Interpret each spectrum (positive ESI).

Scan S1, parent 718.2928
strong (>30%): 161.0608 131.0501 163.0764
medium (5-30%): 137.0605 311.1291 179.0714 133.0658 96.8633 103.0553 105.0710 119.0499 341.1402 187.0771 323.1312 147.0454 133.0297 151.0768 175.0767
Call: Likely formula C32H44O17 ([M+NH4]+, ion C32H48NO17+).
Chance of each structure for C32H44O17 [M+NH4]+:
COc1cc(C=CCOC2OC(CO)C(O)C(O)C2O)ccc1OC(CO)C(O)c1ccc(OC2OC(CO)C(O)C(O)C2O)c(OC)c1, p=0.14
COc1cc(C=CCO)ccc1OC(CO)C(OC1OC(CO)C(O)C(O)C1O)c1ccc(OC2OC(CO)C(O)C(O)C2O)c(OC)c1 (in silico), p=0.03
not listed, p=0.83

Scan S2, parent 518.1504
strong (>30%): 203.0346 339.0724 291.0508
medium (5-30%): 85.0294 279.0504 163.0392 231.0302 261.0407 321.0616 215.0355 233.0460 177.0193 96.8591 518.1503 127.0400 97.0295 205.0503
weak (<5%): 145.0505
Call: Likely formula C21H24O14 ([M+NH4]+, ion C21H28NO14+).

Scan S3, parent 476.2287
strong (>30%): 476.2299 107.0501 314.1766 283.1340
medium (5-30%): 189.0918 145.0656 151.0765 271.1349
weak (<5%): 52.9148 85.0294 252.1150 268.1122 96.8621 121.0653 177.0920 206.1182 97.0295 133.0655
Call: Likely formula C25H33NO8 ([M+H]+, ion C25H34NO8+).
Chance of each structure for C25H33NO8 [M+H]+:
COc1cc2c(cc1OC)C(Cc1ccc(OC3OC(CO)C(O)C(O)C3O)cc1)N(C)CC2 (in silico), p=0.20
not listed, p=0.80

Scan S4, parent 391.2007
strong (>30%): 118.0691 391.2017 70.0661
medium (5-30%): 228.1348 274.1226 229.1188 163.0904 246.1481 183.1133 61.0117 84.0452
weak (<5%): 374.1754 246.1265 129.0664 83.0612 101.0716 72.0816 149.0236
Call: Likely formula C16H30N4O5S ([M+H]+, ion C16H31N4O5S+).
Chance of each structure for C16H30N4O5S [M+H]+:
CNC(CCSC)C(=O)NC(CCC(N)=O)C(=O)NC(C(=O)O)C(C)C (in silico), p=0.12
not listed, p=0.88

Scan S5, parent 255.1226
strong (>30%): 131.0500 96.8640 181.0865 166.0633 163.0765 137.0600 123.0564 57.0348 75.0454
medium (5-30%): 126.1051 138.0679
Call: Unknown.

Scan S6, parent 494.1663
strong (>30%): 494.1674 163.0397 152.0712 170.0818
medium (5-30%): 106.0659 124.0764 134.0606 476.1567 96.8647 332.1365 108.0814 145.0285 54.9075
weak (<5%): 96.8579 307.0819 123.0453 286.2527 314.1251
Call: Composition C23H28NO11+; not identified further.

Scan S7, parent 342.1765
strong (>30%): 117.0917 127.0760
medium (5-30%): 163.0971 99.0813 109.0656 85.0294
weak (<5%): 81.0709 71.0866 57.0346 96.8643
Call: Likely formula C13H24O9 ([M+NH4]+, ion C13H28NO9+).

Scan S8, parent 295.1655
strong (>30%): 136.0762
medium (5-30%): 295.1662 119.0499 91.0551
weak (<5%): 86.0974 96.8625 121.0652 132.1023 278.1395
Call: [M+H]+ of C15H22N2O4: H-Tyr-Leu-OH, CC(C)CC(NC(=O)C(N)Cc1ccc(O)cc1)C(=O)O, or an isomer much like it.
Chance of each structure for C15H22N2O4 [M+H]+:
H-Tyr-Leu-OH, CC(C)CC(NC(=O)C(N)Cc1ccc(O)cc1)C(=O)O, p=0.40
H-Tyr-Ile-OH, CCC(C)C(NC(=O)C(N)Cc1ccc(O)cc1)C(=O)O, p=0.09
not listed, p=0.51

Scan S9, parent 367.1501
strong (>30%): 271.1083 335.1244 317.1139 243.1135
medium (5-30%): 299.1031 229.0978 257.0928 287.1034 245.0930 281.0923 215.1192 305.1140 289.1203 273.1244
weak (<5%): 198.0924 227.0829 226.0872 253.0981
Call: Likely formula C17H22N2O7 ([M+H]+, ion C17H23N2O7+).

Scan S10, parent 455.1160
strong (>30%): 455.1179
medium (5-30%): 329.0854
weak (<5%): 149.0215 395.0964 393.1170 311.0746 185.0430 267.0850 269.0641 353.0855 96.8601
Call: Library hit: Licoagroside B; C18H24O12; [M+Na]+; Cc1occc(=O)c1OC1OC(COC(=O)CC(C)(O)CC(=O)O)C(O)C(O)C1O. A positional isomer or stereoisomer could give the same spectrum.

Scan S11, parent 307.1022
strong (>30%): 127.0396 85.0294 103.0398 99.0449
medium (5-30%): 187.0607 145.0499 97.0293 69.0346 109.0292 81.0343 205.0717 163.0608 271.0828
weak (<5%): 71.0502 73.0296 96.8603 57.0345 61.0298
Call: Composition C12H19O9+; not identified further.

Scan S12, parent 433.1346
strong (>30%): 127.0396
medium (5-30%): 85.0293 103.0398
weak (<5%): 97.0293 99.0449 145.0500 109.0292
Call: Composition C18H25O12+; not identified further. Class: Saccharolipids.

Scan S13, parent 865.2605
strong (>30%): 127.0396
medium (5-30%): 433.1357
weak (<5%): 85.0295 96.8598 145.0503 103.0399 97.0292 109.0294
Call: Composition C36H49O24+; not identified further.
Chance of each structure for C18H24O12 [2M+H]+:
Licoagroside B, Cc1occc(=O)c1OC1OC(COC(=O)CC(C)(O)CC(=O)O)C(O)C(O)C1O, p=0.30
not listed, p=0.70

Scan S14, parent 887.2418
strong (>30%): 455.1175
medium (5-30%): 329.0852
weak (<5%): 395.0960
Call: Composition C36H48NaO24+; not identified further. Another ion of the same compound would help confirm this.

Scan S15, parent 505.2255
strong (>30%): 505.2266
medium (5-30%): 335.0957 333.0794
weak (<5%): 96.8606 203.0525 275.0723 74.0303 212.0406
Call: Likely formula C21H38O12 ([M+Na]+, ion C21H38NaO12+).

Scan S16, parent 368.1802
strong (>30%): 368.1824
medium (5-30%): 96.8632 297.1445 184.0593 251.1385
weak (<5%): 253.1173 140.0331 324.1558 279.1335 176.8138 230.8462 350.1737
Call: No confident match or formula.

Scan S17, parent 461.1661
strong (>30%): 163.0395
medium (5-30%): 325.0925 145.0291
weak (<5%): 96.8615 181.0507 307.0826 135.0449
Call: Likely formula C20H28O12 ([M+H]+, ion C20H29O12+). Class: Fatty Acyls.
Chance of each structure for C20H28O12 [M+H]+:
CC(O)(CO)C(O)COC1OC(COC(=O)C=Cc2ccc(O)c(O)c2)C(O)C(O)C1O, p=0.11
CC(O)(COC1OC(COC(=O)C=Cc2ccc(O)c(O)c2)C(O)C(O)C1O)C(O)CO (in silico), p=0.04
not listed, p=0.85

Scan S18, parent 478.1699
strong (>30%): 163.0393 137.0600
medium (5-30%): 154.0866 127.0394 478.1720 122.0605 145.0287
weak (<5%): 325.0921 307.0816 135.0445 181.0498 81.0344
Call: Likely formula C23H27NO10 ([M+H]+, ion C23H28NO10+).
Chance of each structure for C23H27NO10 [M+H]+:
NCCc1ccc(OC2OC(COC(=O)C=Cc3ccc(O)c(O)c3)C(O)C(O)C2O)c(O)c1 (in silico), p=0.13
NCCc1ccc(O)c(OC2OC(COC(=O)C=Cc3ccc(O)c(O)c3)C(O)C(O)C2O)c1 (in silico), p=0.06
not listed, p=0.81

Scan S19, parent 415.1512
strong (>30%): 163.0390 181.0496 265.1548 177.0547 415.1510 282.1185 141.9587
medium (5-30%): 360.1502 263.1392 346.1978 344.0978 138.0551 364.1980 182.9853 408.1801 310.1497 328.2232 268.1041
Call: No annotation.

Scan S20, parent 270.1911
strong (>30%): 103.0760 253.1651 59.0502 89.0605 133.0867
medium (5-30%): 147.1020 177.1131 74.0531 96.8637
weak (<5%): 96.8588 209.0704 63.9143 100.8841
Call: 2,5,8,11,14-Pentaoxahexadecan-16-ol, COCCOCCOCCOCCOCCO; C11H24O6, [M+NH4]+. No standard was run.
Chance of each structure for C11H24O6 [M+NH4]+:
2,5,8,11,14-Pentaoxahexadecan-16-ol, COCCOCCOCCOCCOCCO, p=0.93
not listed, p=0.07

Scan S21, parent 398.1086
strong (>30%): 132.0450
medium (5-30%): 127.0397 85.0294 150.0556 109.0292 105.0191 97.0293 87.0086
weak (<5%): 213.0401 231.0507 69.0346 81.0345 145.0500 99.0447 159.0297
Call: Composition C17H20NO10+; not identified further. Class: Organooxygen compounds.

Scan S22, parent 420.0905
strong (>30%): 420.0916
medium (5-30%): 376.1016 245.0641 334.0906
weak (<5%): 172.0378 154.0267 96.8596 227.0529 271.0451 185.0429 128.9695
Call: Likely formula C17H19NO10 ([M+Na]+, ion C17H19NNaO10+).
Chance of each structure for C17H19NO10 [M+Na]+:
O=C(O)CC(=O)OCC1OC(OC2C(O)=Nc3ccccc32)C(O)C(O)C1O (in silico), p=0.13
O=C(O)CC(=O)OCC1OC(Oc2cc3cc[nH]c3cc2O)C(O)C(O)C1O, p=0.03
not listed, p=0.84

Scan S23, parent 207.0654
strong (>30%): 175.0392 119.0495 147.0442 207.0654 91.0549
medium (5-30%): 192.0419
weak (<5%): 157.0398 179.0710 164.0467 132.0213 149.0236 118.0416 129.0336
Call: Composition C11H11O4+; not identified further.

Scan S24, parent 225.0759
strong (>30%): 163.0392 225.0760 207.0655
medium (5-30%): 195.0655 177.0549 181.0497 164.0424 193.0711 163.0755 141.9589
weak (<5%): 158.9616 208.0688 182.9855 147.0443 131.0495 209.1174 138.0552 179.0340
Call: Composition C11H13O5+; not identified further.

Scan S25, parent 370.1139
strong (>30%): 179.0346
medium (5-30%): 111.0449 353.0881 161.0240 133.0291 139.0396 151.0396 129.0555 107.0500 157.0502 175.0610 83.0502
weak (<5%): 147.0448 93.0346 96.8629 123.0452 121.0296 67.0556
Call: Likely formula C16H16O9 ([M+NH4]+, ion C16H20NO9+).
Chance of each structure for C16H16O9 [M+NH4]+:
Chlorogenoquinone (Not validated), O=C(C=CC1=CC(=O)C(=O)C=C1)OC1CC(O)(C(=O)O)CC(O)C1O, p=0.19
not listed, p=0.81

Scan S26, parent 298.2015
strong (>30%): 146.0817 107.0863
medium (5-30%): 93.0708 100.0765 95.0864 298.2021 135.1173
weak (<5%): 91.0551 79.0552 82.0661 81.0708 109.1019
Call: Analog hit: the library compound | CCCCCCCCCC(=O)N=C(C(=O)O)C(C)C | [M+H]+ | delta +27.9949 | +CO. 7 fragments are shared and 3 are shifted. Formula C16H27NO4, [M+H]+. The scaffold is a hypothesis.

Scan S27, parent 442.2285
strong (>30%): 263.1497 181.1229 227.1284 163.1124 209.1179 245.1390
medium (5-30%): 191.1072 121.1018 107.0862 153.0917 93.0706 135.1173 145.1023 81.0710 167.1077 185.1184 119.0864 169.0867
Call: Likely formula C18H32O11 ([M+NH4]+, ion C18H36NO11+).

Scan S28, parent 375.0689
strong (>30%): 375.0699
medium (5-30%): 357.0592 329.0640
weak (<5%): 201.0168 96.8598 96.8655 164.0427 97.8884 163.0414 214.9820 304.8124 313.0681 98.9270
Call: Likely formula C16H16O9 ([M+Na]+, ion C16H16NaO9+).
Chance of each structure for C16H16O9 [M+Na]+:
Chlorogenoquinone (Not validated), O=C(C=CC1=CC(=O)C(=O)C=C1)OC1CC(O)(C(=O)O)CC(O)C1O, p=0.36
not listed, p=0.64

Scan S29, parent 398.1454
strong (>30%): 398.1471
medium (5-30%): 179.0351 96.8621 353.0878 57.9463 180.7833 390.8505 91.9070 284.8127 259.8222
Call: Unknown.
